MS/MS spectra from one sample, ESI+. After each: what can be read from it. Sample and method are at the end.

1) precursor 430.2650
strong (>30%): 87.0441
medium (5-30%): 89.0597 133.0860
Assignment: C18H40NO10+; most likely C18H36O10 as [M+NH4]+. No structure assigned. (p = 1.00). tR 179 s.
Fragment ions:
  89.0597 C4H9O2+
  87.0441 C4H7O2+
Ranked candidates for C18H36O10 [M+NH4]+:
  CC(=O)OCCOCCOCCOCCOCCOCCOCCOCCO (in silico) 19%
  OCCOCCOCCOC=COCCOCCOCCOCCOCCO 4%
  none of these 77%

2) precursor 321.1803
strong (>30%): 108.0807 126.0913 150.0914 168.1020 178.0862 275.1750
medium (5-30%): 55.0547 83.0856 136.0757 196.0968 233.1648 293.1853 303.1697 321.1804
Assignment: C17H25N2O4+; most likely C17H24N2O4 as [M+H]+. No structure assigned. (p = 0.92). tR 220 s.
Fragment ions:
  321.1804 C17H25N2O4+ (precursor)
  303.1697 C17H23N2O3+ (loss of H2O)
  293.1853 C16H25N2O3+ (loss of CO)
  275.1750 C16H23N2O2+ (loss of CH2O2)
  233.1648 C14H21N2O+ (loss of C3H4O3)
  196.0968 C10H14NO3+
  178.0862 C10H12NO2+
  168.1020 C9H14NO2+
  150.0914 C9H12NO+
  136.0757 C8H10NO+
  126.0913 C7H12NO+
  108.0807 C7H10N+
  83.0856 C6H11+
  55.0547 C4H7+

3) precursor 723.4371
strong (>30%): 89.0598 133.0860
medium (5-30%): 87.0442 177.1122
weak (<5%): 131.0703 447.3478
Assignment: C32H66O17, seen as [M+H]+; assigned to HO-PEG16-OH, OCCOCCOCCOCCOCCOCCOCCOCCOCCOCCOCCOCCOCCOCCOCCOCCO. Class: Organooxygen compounds. (p = 0.95). tR 197 s.
Fragment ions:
  177.1122 C8H17O4+
  131.0703 C6H11O3+
  89.0598 C4H9O2+
  87.0442 C4H7O2+
Ranked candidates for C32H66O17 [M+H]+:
  HO-PEG16-OH, OCCOCCOCCOCCOCCOCCOCCOCCOCCOCCOCCOCCOCCOCCOCCOCCO 95%
  none of these 5%

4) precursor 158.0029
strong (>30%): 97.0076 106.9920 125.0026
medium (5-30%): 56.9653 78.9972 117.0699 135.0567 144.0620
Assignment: Unassigned. tR 224 s.

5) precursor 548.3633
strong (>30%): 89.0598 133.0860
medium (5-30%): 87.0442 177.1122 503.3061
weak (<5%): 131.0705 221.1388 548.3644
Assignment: C24H54NO12+; most likely C24H50O12 as [M+NH4]+. No structure assigned. Class: Organooxygen compounds. (p = 0.95). tR 172 s.
Fragment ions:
  548.3644 C24H54NO12+ (precursor)
  503.3061 C22H47O12+ (loss of C2H7N)
  177.1122 C8H17O4+
  89.0598 C4H9O2+
  87.0442 C4H7O2+
Ranked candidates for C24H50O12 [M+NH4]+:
  CCOCCOCCOCCOCCOCCOCCOCCOCCOCCOCCOCCO (in silico) 13%
  none of these 87%

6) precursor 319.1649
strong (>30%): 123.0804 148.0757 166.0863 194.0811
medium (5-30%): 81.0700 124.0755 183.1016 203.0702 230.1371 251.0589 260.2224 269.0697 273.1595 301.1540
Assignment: C17H23N2O4+; most likely C17H22N2O4 as [M+H]+. No structure assigned. (p = 0.85). tR 218 s.
Fragment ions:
  301.1540 C17H21N2O3+ (loss of H2O)
  273.1595 C16H21N2O2+ (loss of CH2O2)
  203.0702 C12H11O3+
  194.0811 C10H12NO3+
  183.1016 C10H15O3+
  166.0863 C9H12NO2+
  148.0757 C9H10NO+
  124.0755 C7H10NO+
  123.0804 C8H11O+
  81.0700 C6H9+

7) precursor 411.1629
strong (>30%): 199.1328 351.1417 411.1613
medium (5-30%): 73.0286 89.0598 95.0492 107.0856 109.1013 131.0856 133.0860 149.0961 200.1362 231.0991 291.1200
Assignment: C18H28NaO9+; most likely C18H28O9 as [M+Na]+. No structure assigned. (p = 0.97). tR 245 s.
Fragment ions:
  411.1613 C18H28NaO9+ (precursor)
  351.1417 C16H24NaO7+ (loss of C2H4O2)
  291.1200 C14H20NaO5+
  231.0991 C12H16NaO3+
  199.1328 C11H19O3+
  149.0961 C10H13O+
  131.0856 C10H11+
  109.1013 C8H13+
  107.0856 C8H11+
  95.0492 C6H7O+
  89.0598 C4H9O2+
  73.0286 C3H5O2+
Ranked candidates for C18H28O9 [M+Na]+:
  CC(=O)OCC(OC(C)=O)C1(C)CCC(C(C)(COC(C)=O)OC(C)=O)O1 9%
  CC(=O)OCC(C)C(OC(C)=O)C1OC(OC(C)=O)CC(OC(C)=O)C1C 3%
  none of these 88%

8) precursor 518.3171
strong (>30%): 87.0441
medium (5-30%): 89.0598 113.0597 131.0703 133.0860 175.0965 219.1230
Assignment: C22H48NO12+; most likely C22H44O12 as [M+NH4]+. No structure assigned. Class: Carboxylic acids and derivatives. (p = 0.97). tR 180 s.
Fragment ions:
  219.1230 C10H19O5+
  175.0965 C8H15O4+
  131.0703 C6H11O3+
  113.0597 C6H9O2+
  89.0598 C4H9O2+
  87.0441 C4H7O2+
Ranked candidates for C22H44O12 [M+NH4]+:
  CC(=O)OCCOCCOCCOCCOCCOCCOCCOCCOCCOCCO (in silico) 21%
  COC(=O)CCOCCOCCOCCOCCOCCOCCOCCOCCOCCO 3%
  none of these 76%

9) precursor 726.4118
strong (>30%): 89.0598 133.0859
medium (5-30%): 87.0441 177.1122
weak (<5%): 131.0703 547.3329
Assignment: C30H64NO18+; most likely C30H60O18 as [M+NH4]+. No structure assigned. Class: Organooxygen compounds. (p = 0.91). tR 168 s.
Fragment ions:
  547.3329 C24H51O13+
  177.1122 C8H17O4+
  89.0598 C4H9O2+
  87.0441 C4H7O2+
Ranked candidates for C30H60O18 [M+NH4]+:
  OCCOCCOCCOCCOCCOCCOCCOCCOCCOCCOCCOCCOC1OC(CO)C(O)C(O)C1O (in silico) 18%
  none of these 82%

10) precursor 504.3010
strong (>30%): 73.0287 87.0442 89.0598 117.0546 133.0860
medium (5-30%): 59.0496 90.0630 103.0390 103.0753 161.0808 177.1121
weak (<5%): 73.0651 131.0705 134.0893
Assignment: C21H46NO12+; most likely C21H42O12 as [M+NH4]+. No structure assigned. Class: Carboxylic acids and derivatives. (p = 0.93). tR 184 s.
Fragment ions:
  177.1121 C8H17O4+
  161.0808 C7H13O4+
  131.0705 C6H11O3+
  117.0546 C5H9O3+
  103.0753 C5H11O2+
  103.0390 C4H7O3+
  89.0598 C4H9O2+
  87.0442 C4H7O2+
  73.0287 C3H5O2+
  59.0496 C3H7O+
Ranked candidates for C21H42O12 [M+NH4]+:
  O=C(O)CCOCCOCCOCCOCCOCCOCCOCCOCCOCCO 14%
  COC(=O)COCCOCCOCCOCCOCCOCCOCCOCCOCCO 7%
  none of these 79%

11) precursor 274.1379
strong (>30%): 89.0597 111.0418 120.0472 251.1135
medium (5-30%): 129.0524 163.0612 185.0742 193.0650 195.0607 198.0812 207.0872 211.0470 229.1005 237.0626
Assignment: Not annotated. tR 172 s.

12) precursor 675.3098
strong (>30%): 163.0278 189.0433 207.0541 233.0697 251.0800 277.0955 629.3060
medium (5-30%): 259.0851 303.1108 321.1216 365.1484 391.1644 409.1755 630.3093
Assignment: Unknown. tR 184 s.

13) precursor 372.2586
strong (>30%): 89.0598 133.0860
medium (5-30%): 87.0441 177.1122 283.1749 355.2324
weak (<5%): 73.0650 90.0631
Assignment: C16H38NO8+; most likely C16H34O8 as [M+NH4]+. No structure assigned. Class: Organooxygen compounds. (p = 0.98). tR 170 s.
Fragment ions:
  355.2324 C16H35O8+ (loss of NH3)
  283.1749 C12H27O7+ (loss of C4H11NO)
  177.1122 C8H17O4+
  89.0598 C4H9O2+
  87.0441 C4H7O2+
Ranked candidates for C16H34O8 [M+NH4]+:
  CCOCCOCCOCCOCCOCCOCCOCCO 30%
  none of these 70%

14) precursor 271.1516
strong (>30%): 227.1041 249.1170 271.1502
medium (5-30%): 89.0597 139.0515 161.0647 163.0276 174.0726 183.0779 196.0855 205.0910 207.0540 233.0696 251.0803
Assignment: No confident match or formula. tR 169 s.

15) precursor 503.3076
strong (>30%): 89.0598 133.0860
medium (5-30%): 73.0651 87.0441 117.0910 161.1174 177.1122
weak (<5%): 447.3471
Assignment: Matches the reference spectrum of undecaethylene glycol. Formula C22H46O12, ion [M+H]+, structure C(COCCOCCOCCOCCOCCOCCOCCOCCOCCO)OCCO. Compound class: Organic oxygen compounds / Organooxygen compounds. tR 196 s.
Fragment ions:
  177.1122 C8H17O4+
  117.0910 C6H13O2+
  89.0598 C4H9O2+
  87.0441 C4H7O2+

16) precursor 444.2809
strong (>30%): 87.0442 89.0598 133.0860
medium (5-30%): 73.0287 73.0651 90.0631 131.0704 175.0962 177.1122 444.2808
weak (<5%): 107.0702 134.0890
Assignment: C19H42NO10+; most likely C19H38O10 as [M+NH4]+. No structure assigned. (p = 0.91). tR 186 s.
Fragment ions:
  444.2808 C19H42NO10+ (precursor)
  177.1122 C8H17O4+
  175.0962 C8H15O4+
  131.0704 C6H11O3+
  89.0598 C4H9O2+
  87.0442 C4H7O2+
  73.0651 C4H9O+
  73.0287 C3H5O2+
Ranked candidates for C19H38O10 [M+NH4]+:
  COCCOCCOCCOCCOCCOCCOCCOCCC(=O)OC 14%
  OCCOCCOCCOCCOCCOCCOCCOCCOCC1CO1 5%
  none of these 81%

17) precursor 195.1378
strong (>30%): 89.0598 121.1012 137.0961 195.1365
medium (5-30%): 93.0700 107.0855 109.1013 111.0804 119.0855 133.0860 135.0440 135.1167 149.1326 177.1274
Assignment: Ion formula C12H19O2+; adduct and structure open. (p = 1.00). tR 229 s.
Fragment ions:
  195.1365 C12H19O2+ (precursor)
  177.1274 C12H17O+ (loss of H2O)
  149.1326 C11H17+ (loss of CH2O2)
  137.0961 C9H13O+ (loss of C3H6O)
  135.1167 C10H15+ (loss of C2H4O2)
  121.1012 C9H13+ (loss of C3H6O2)
  119.0855 C9H11+ (loss of C3H8O2)
  111.0804 C7H11O+ (loss of C5H8O)
  109.1013 C8H13+ (loss of C4H6O2)
  107.0855 C8H11+ (loss of C4H8O2)
  93.0700 C7H9+

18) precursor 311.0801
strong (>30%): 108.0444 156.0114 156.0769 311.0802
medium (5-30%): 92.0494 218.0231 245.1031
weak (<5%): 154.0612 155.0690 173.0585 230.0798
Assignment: Putatively Sulfadimethoxine (C12H14N4O4S, [M+H]+): COc1cc(NS(=O)(=O)c2ccc(N)cc2)nc(OC)n1 Ambiguous: Sulfadoxine (COc1ncnc(NS(=O)(=O)c2ccc(N)cc2)c1OC) fits too. Belongs to Benzenoids > Benzene and substituted derivatives. tR 216 s.
Fragment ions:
  311.0802 C12H15N4O4S+ (precursor)
  245.1031 C12H13N4O2+ (loss of H2O2S)
  218.0231 C6H8N3O4S+ (loss of C6H7N)
  156.0769 C6H10N3O2+
  156.0114 C6H6NO2S+
  154.0612 C6H8N3O2+
  108.0444 C6H6NO+
  92.0494 C6H6N+

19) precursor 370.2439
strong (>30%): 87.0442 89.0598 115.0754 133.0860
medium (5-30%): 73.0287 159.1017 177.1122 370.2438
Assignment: C16H36NO8+; most likely C16H32O8 as [M+NH4]+. No structure assigned. (p = 0.99). tR 168 s.
Fragment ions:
  370.2438 C16H36NO8+ (precursor)
  177.1122 C8H17O4+
  159.1017 C8H15O3+
  115.0754 C6H11O2+
  89.0598 C4H9O2+
  87.0442 C4H7O2+
  73.0287 C3H5O2+

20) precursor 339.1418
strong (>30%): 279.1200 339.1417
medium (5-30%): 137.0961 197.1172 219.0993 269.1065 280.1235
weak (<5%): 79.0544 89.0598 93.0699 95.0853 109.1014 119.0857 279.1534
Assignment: C15H24NaO7+; most likely C15H24O7 as [M+Na]+. No structure assigned. (p = 0.95). tR 231 s.
Fragment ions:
  339.1417 C15H24NaO7+ (precursor)
  279.1200 C13H20NaO5+ (loss of C2H4O2)
  219.0993 C11H16NaO3+
  197.1172 C11H17O3+
  137.0961 C9H13O+
  119.0857 C9H11+
  109.1014 C8H13+
  95.0853 C7H11+
  93.0699 C7H9+
  89.0598 C4H9O2+
  79.0544 C6H7+
Ranked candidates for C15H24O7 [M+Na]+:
  CC(=O)OCC(OC(C)=O)C1(C)CCC(C(C)OC(C)=O)O1 9%
  CC(=O)OC(C)C1OC(OC(C)=O)C(OC(C)=O)C(C)C1C 8%
  CC(=O)OCC1CC(C)C(OC(C)=O)C(OC(C)=O)C(C)O1 7%
  CCC1OC(COC(C)=O)C(OC(C)=O)C(C)C1OC(C)=O 4%
  none of these 72%

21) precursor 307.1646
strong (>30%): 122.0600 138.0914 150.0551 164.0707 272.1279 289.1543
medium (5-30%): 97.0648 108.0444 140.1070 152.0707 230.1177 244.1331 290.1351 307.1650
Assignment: Ion formula C16H23N2O4+; adduct and structure open. (p = 0.98). tR 211 s.
Fragment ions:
  307.1650 C16H23N2O4+ (precursor)
  289.1543 C16H21N2O3+ (loss of H2O)
  272.1279 C16H18NO3+ (loss of H2O + NH3)
  244.1331 C15H18NO2+ (loss of CH5NO2)
  230.1177 C14H16NO2+ (loss of C2H7NO2)
  164.0707 C9H10NO2+
  152.0707 C8H10NO2+
  150.0551 C8H8NO2+
  140.1070 C8H14NO+
  138.0914 C8H12NO+
  122.0600 C7H8NO+
  108.0444 C6H6NO+
  97.0648 C6H9O+

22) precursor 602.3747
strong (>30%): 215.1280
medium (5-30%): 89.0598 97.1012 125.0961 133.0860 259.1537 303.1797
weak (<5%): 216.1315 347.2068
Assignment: C27H56NO13+; most likely C27H52O13 as [M+NH4]+. No structure assigned. (p = 0.98). tR 246 s.
Fragment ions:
  303.1797 C15H27O6+
  259.1537 C13H23O5+
  215.1280 C11H19O4+
  125.0961 C8H13O+
  97.1012 C7H13+
  89.0598 C4H9O2+
Ranked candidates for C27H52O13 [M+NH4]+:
  O=C(O)CCCCCCCC(=O)OCCOCCOCCOCCOCCOCCOCCOCCOCCO (in silico) 15%
  O=C(CCCCCCCC(=O)OCCOCCOCCOCCOCCO)OCCOCCOCCOCCO (in silico) 7%
  none of these 78%

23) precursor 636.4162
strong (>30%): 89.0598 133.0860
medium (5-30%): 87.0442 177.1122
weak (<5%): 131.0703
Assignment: C28H62NO14+; most likely C28H58O14 as [M+NH4]+. No structure assigned. Class: Organooxygen compounds. (p = 0.94). tR 183 s.
Fragment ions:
  177.1122 C8H17O4+
  89.0598 C4H9O2+
  87.0442 C4H7O2+
Ranked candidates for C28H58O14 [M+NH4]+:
  CCOCCOCCOCCOCCOCCOCCOCCOCCOCCOCCOCCOCCOCCO 19%
  OCCOCCOCCOCCOCCOCCOCCCCOCCOCCOCCOCCOCCOCCO (in silico) 13%
  none of these 68%

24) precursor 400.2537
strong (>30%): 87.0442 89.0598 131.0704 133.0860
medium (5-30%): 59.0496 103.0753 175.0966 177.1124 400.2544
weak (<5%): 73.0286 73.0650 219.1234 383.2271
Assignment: C17H38NO9+; most likely C17H34O9 as [M+NH4]+. No structure assigned. (p = 0.99). tR 176 s.
Fragment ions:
  400.2544 C17H38NO9+ (precursor)
  219.1234 C10H19O5+
  177.1124 C8H17O4+
  175.0966 C8H15O4+
  131.0704 C6H11O3+
  103.0753 C5H11O2+
  89.0598 C4H9O2+
  87.0442 C4H7O2+
  73.0286 C3H5O2+
  59.0496 C3H7O+
Ranked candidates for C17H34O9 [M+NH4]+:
  COCCOCCOCCOCCOCCOCCOCCC(=O)OC 30%
  none of these 70%

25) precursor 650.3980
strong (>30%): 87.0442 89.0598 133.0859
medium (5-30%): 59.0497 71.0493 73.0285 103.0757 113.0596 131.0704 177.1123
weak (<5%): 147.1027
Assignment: C28H60NO15+; most likely C28H56O15 as [M+NH4]+. No structure assigned. Class: Carboxylic acids and derivatives. (p = 0.94). tR 202 s.
Fragment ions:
  177.1123 C8H17O4+
  131.0704 C6H11O3+
  113.0596 C6H9O2+
  103.0757 C5H11O2+
  89.0598 C4H9O2+
  87.0442 C4H7O2+
  73.0285 C3H5O2+
  71.0493 C4H7O+
  59.0497 C3H7O+
Ranked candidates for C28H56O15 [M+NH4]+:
  CCOC(=O)COCCOCCOCCOCCOCCOCCOCCOCCOCCOCCOCCOCCO (in silico) 6%
  COC(=O)CCOCCOCCOCCOCCOCCOCCOCCOCCOCCOCCOCCOCCO 4%
  none of these 90%

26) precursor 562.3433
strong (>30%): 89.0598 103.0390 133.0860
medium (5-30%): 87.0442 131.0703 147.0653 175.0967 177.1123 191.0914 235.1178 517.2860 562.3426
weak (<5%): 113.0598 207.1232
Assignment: C24H52NO13+; most likely C24H48O13 as [M+NH4]+. No structure assigned. Class: Carboxylic acids and derivatives. (p = 0.99). tR 174 s.
Fragment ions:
  562.3426 C24H52NO13+ (precursor)
  517.2860 C22H45O13+ (loss of C2H7N)
  235.1178 C10H19O6+
  191.0914 C8H15O5+
  177.1123 C8H17O4+
  175.0967 C8H15O4+
  147.0653 C6H11O4+
  131.0703 C6H11O3+
  103.0390 C4H7O3+
  89.0598 C4H9O2+
  87.0442 C4H7O2+
Ranked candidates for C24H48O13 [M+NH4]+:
  CCOC(=O)COCCOCCOCCOCCOCCOCCOCCOCCOCCOCCO (in silico) 19%
  COC(=O)CCOCCOCCOCCOCCOCCOCCOCCOCCOCCOCCO 3%
  none of these 78%

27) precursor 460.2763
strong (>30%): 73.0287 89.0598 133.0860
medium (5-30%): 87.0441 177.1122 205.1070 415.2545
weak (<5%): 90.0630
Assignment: C19H42NO11+; most likely C19H38O11 as [M+NH4]+. No structure assigned. Class: Carboxylic acids and derivatives. (p = 0.96). tR 175 s.
Fragment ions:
  415.2545 C18H39O10+ (loss of CH3NO)
  205.1070 C9H17O5+
  177.1122 C8H17O4+
  89.0598 C4H9O2+
  87.0441 C4H7O2+
  73.0287 C3H5O2+
Ranked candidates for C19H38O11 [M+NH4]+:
  O=COCCOCCOCCOCCOCCOCCOCCOCCOCCO (in silico) 21%
  none of these 79%

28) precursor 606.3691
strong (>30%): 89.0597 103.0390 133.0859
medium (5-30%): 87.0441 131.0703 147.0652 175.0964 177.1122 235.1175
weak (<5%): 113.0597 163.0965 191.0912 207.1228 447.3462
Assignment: C26H56NO14+; most likely C26H52O14 as [M+NH4]+. No structure assigned. (p = 0.99). tR 180 s.
Fragment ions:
  235.1175 C10H19O6+
  191.0912 C8H15O5+
  177.1122 C8H17O4+
  175.0964 C8H15O4+
  147.0652 C6H11O4+
  131.0703 C6H11O3+
  113.0597 C6H9O2+
  103.0390 C4H7O3+
  89.0597 C4H9O2+
  87.0441 C4H7O2+
Ranked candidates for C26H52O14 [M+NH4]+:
  CCOC(=O)COCCOCCOCCOCCOCCOCCOCCOCCOCCOCCOCCO (in silico) 11%
  COC(=O)CCOCCOCCOCCOCCOCCOCCOCCOCCOCCOCCOCCO 6%
  none of these 83%

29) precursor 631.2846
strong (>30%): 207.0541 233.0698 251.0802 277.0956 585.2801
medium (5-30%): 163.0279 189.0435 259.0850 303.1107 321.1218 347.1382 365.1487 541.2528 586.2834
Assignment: Not annotated. tR 178 s.

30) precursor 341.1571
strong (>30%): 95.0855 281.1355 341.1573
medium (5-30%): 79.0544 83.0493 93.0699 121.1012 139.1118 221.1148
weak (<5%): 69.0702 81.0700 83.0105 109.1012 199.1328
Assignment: C15H26NaO7+; most likely C15H26O7 as [M+Na]+. No structure assigned. (p = 0.99). tR 239 s.
Fragment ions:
  341.1573 C15H26NaO7+ (precursor)
  281.1355 C13H22NaO5+ (loss of C2H4O2)
  221.1148 C11H18NaO3+
  199.1328 C11H19O3+
  139.1118 C9H15O+
  121.1012 C9H13+
  109.1012 C8H13+
  95.0855 C7H11+
  93.0699 C7H9+
  83.0493 C5H7O+
  83.0105 C2H4NaO2+
  81.0700 C6H9+
  79.0544 C6H7+
  69.0702 C5H9+

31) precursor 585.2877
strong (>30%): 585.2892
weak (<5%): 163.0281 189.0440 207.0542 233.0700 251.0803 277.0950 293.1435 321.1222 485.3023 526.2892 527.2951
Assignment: Unassigned. tR 178 s.

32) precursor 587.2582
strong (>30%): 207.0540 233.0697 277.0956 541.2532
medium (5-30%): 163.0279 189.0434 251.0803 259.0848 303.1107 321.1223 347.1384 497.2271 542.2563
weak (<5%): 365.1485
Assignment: Unknown. tR 172 s.

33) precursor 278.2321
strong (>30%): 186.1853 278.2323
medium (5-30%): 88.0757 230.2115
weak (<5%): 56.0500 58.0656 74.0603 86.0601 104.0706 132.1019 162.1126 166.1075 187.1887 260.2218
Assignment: C14H32NO4+; most likely C14H31NO4 as [M+H]+. No structure assigned. Class: Organonitrogen compounds. (p = 0.92). tR 226 s.
Fragment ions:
  278.2323 C14H32NO4+ (precursor)
  260.2218 C14H30NO3+ (loss of H2O)
  230.2115 C13H28NO2+ (loss of CH4O2)
  186.1853 C11H24NO+ (loss of C3H8O3)
  166.1075 C6H16NO4+
  162.1126 C7H16NO3+
  132.1019 C6H14NO2+
  104.0706 C4H10NO2+
  88.0757 C4H10NO+
  86.0601 C4H8NO+
  74.0603 C3H8NO+
  58.0656 C3H8N+
  56.0500 C3H6N+
Ranked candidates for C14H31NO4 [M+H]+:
  CCCCCCCC[N+]([O-])(CCO)CCOCCO (in silico) 18%
  3-[2,3-dihydroxypropyl(octyl)amino]propane-1,2-diol, CCCCCCCCN(CC(O)CO)CC(O)CO 4%
  none of these 78%

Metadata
Species: Homo sapiens
MS platform: Q Exactive
Study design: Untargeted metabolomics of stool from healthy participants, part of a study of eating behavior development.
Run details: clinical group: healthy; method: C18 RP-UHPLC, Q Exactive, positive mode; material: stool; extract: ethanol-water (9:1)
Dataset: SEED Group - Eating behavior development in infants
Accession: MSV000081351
